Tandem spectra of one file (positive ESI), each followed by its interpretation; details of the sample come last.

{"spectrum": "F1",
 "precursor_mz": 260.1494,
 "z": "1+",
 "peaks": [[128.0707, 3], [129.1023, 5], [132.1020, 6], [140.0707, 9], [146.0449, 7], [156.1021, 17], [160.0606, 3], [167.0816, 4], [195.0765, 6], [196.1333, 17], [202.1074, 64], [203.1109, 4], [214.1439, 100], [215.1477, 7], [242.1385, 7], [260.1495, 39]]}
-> Ion C12H22NO5+, likely [M+H]+ of C12H21NO5; structure open. Class: Carboxylic acids and derivatives. It comes off at 0.9 min.
Structure candidates for C12H21NO5 [M+H]+, most likely first: CC(=O)CCC(NC(CC(C)C)C(=O)O)C(=O)O (in silico), p=0.11; something else, p=0.89

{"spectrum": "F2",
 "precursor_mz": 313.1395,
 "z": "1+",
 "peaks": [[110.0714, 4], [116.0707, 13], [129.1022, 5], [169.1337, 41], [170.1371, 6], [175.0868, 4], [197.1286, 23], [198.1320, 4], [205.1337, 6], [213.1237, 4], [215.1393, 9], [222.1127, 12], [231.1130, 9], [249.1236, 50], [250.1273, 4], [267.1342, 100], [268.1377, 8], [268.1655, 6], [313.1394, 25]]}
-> Ion C14H21N2O6+, likely [M+H]+ of C14H20N2O6; structure open. Class: Carboxylic acids and derivatives. It comes off at 1.2 min.

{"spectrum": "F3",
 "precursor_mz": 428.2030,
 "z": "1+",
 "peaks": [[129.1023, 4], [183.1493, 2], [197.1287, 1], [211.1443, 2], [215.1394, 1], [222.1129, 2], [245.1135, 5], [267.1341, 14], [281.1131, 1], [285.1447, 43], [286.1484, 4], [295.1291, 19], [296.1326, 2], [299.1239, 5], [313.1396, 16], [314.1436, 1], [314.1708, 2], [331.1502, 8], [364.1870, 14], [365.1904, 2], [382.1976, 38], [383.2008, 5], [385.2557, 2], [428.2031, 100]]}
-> Ion C19H30N3O8+, likely [M+H]+ of C19H29N3O8; structure open. It comes off at 1.5 min.

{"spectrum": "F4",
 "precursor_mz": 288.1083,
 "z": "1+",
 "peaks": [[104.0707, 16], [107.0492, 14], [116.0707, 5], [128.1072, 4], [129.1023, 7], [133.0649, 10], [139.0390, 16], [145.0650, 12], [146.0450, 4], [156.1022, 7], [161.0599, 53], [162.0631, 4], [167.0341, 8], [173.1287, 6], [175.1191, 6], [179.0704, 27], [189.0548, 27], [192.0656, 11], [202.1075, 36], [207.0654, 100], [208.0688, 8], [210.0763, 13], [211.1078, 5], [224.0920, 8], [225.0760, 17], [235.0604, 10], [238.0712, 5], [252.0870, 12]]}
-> Ion formula C12H18NO7+; adduct and structure open. It comes off at 1.6 min.

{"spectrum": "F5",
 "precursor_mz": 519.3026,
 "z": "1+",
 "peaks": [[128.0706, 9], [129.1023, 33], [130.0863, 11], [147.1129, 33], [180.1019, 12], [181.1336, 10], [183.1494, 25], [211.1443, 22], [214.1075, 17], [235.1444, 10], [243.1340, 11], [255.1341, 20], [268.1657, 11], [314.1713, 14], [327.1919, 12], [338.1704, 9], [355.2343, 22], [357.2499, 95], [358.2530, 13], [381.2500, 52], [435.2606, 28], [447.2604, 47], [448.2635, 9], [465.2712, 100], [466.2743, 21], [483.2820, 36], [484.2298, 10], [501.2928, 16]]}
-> Ion C23H43N4O9+, likely [M+H]+ of C23H42N4O9; structure open. It comes off at 1.8 min.

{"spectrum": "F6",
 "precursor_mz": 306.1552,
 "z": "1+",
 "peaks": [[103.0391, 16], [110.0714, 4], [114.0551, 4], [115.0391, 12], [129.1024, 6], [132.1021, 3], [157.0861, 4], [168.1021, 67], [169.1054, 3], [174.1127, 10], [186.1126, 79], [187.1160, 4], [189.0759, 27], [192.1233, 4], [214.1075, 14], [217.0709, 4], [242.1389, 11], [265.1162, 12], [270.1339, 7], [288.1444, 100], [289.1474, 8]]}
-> Ion C13H24NO7+, likely [M+H]+ of C13H23NO7; structure open. It comes off at 1.8 min.

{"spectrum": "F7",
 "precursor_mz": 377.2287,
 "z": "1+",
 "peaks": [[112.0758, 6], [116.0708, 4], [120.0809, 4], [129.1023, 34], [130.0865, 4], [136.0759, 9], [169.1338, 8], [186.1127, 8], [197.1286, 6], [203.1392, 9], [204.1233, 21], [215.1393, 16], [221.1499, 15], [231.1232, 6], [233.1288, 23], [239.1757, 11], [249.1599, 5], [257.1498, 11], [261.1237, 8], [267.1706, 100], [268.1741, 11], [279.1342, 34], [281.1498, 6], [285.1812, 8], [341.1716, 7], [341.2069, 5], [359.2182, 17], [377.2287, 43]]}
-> Ion C17H33N2O7+, likely [M+H]+ of C17H32N2O7; structure open. It comes off at 1.8 min.

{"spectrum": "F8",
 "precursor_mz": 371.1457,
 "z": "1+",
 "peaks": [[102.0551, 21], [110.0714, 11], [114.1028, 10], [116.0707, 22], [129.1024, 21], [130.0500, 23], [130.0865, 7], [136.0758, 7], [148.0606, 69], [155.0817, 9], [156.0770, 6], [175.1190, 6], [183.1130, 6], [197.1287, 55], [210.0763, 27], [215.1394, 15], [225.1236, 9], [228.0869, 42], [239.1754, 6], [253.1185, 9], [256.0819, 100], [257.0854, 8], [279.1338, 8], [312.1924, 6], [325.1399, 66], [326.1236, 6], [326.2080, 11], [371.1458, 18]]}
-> Ion C16H23N2O8+, likely [M+H]+ of C16H22N2O8; structure open. Class: Carboxylic acids and derivatives. It comes off at 1.9 min.

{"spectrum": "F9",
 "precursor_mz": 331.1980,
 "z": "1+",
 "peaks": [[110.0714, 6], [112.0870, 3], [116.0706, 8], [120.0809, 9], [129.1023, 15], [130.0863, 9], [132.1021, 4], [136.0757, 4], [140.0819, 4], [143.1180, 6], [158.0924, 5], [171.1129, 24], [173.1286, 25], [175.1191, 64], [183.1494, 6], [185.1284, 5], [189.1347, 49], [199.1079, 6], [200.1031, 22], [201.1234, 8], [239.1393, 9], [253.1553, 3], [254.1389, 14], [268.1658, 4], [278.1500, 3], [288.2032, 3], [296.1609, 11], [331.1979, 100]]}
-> Ion C14H27N4O5+, likely [M+H]+ of C14H26N4O5; structure open. It comes off at 1.9 min.

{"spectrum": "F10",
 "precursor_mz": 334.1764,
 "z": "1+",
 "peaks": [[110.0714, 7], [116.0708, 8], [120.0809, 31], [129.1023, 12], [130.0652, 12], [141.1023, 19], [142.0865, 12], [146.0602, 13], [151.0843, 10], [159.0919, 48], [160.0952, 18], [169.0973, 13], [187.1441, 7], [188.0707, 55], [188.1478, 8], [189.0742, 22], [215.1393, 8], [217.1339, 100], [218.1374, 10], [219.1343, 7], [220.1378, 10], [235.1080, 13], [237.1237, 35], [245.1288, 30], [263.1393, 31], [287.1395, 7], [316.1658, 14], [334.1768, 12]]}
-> Ion C17H24N3O4+, likely [M+H]+ of C17H23N3O4; structure open. It comes off at 2.0 min.
Structure candidates for C17H23N3O4 [M+H]+, most likely first: Pro-Phe-Ala, CC(NC(=O)C(Cc1ccccc1)NC(=O)C1CCCN1)C(=O)O, p=0.29; something else, p=0.71

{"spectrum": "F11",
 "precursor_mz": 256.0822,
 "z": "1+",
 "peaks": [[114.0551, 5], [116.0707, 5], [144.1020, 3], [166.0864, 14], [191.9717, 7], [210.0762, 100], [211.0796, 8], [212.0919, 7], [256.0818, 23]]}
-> Ion C11H14NO6+, likely [M+H]+ of C11H13NO6; structure open. Class: Carboxylic acids and derivatives. It comes off at 2.0 min.

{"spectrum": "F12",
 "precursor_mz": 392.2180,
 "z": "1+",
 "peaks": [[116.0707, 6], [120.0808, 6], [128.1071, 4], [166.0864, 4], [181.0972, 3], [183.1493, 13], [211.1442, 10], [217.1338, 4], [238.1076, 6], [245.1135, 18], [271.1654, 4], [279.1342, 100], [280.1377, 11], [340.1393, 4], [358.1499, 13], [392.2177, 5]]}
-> Ion formula C20H30N3O5+; adduct and structure open. Class: Carboxylic acids and derivatives. May be an in-source fragment. It comes off at 2.1 min.

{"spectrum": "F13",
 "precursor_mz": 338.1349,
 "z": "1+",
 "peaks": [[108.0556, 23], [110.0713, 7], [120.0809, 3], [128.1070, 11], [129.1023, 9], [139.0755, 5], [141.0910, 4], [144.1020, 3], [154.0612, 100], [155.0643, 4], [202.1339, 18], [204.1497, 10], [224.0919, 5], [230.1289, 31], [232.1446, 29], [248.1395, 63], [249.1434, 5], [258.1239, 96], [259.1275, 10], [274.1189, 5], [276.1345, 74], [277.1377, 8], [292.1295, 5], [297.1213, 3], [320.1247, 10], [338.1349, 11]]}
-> Ion formula probably C15H20N3O6+. It comes off at 2.1 min.

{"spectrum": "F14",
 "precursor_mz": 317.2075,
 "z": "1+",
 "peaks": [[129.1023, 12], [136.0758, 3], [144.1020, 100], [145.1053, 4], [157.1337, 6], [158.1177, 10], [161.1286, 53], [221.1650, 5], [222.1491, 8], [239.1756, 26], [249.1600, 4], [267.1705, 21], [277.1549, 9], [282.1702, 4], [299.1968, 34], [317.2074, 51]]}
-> Ion C15H29N2O5+, likely [M+H]+ of C15H28N2O5; structure open. Class: Carboxylic acids and derivatives. It comes off at 2.5 min.

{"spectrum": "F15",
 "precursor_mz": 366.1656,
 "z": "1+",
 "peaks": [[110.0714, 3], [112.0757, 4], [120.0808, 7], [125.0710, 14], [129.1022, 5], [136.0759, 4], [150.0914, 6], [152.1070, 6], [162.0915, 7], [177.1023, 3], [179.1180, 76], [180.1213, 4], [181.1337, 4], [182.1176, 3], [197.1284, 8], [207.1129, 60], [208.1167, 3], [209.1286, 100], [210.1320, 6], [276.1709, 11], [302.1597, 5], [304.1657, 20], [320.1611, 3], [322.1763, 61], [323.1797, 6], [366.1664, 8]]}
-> Ion C17H24N3O6+, likely [M+H]+ of C17H23N3O6; structure open. Class: Carboxylic acids and derivatives. It comes off at 2.7 min.

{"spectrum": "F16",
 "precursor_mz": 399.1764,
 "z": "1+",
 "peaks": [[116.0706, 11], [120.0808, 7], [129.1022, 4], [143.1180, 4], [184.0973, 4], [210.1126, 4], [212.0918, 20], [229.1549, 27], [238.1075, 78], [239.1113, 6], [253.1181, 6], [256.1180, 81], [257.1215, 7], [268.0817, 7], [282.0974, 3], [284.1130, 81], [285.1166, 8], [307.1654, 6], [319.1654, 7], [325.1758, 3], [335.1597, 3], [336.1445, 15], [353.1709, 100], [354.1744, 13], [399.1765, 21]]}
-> Ion C18H27N2O8+, likely [M+H]+ of C18H26N2O8; structure open. Class: Carboxylic acids and derivatives. It comes off at 2.9 min.

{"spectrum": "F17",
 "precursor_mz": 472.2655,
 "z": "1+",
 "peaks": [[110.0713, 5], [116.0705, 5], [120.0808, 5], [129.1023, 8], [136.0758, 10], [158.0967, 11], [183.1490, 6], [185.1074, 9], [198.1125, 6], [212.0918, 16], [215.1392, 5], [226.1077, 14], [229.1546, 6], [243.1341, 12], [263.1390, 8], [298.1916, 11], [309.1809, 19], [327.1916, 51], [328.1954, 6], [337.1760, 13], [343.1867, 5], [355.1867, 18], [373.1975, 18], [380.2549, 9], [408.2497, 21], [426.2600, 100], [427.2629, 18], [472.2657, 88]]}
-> Ion C22H38N3O8+, likely [M+H]+ of C22H37N3O8; structure open. Class: Carboxylic acids and derivatives. It comes off at 3.1 min.

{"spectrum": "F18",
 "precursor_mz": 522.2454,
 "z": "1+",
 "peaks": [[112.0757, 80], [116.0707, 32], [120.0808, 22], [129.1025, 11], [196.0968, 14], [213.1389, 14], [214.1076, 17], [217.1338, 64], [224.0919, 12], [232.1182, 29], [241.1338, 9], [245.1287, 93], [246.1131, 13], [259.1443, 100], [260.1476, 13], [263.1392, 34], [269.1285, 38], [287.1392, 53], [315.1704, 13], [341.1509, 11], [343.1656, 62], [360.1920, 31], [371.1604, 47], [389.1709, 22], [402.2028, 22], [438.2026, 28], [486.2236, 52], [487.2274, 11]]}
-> Ion C25H36N3O9+, likely [M+H]+ of C25H35N3O9; structure open. It comes off at 3.1 min.
Structure candidates for C25H35N3O9 [M+H]+, most likely first: O=C(CN1CCCC1C(=O)NC(Cc1ccccc1)C(=O)N1CCCC1C(=O)O)C(O)C(O)C(O)CO (in silico), p=0.16; something else, p=0.84

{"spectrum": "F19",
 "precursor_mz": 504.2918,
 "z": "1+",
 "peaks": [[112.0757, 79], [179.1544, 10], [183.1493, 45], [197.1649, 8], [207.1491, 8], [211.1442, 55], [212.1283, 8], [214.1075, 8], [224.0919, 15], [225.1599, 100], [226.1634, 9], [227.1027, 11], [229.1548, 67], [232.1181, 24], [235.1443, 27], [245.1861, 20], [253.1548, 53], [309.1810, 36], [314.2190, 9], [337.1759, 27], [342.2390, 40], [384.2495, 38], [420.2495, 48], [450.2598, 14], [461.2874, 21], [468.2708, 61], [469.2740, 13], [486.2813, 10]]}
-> Ion C23H42N3O9+, likely [M+H]+ of C23H41N3O9; structure open. It comes off at 3.1 min.

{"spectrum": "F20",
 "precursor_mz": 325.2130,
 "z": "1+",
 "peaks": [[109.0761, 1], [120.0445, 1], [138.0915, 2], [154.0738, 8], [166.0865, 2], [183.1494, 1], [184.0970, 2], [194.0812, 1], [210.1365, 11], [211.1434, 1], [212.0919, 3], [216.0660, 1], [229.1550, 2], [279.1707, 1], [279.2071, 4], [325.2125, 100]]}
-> Ion formula C17H29N2O4+; adduct and structure open. Class: Carboxylic acids and derivatives. It comes off at 3.2 min.

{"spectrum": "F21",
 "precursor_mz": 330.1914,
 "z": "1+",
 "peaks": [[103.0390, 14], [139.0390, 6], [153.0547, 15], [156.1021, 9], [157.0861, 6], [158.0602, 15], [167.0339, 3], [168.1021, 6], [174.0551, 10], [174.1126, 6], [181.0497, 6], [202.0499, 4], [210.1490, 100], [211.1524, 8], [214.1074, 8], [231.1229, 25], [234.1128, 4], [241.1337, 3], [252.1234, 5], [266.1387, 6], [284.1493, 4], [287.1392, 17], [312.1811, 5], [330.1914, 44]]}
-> Ion formula C16H28NO6+; adduct and structure open. It comes off at 3.4 min.

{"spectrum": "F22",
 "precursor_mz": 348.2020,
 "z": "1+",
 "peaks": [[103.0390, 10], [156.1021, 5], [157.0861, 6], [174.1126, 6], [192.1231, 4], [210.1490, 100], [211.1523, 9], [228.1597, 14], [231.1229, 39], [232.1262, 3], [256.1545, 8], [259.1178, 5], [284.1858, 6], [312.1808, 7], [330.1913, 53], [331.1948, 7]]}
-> Ion C16H30NO7+, likely [M+H]+ of C16H29NO7; structure open. Class: Carboxylic acids and derivatives. It comes off at 3.4 min.

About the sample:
Sample origin: Paenibacillus sp. OK003
Acquired on: Q Exactive
Study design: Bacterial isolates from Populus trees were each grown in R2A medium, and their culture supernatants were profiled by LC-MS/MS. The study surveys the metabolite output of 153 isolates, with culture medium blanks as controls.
Material: culture supernatant
Method: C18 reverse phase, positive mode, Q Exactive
Medium: R2A
Strain: Paenibacillus sp. OK003
Extract: methanol-water (1:1)
Dataset: Populus trees 153 microbial isolates
Repository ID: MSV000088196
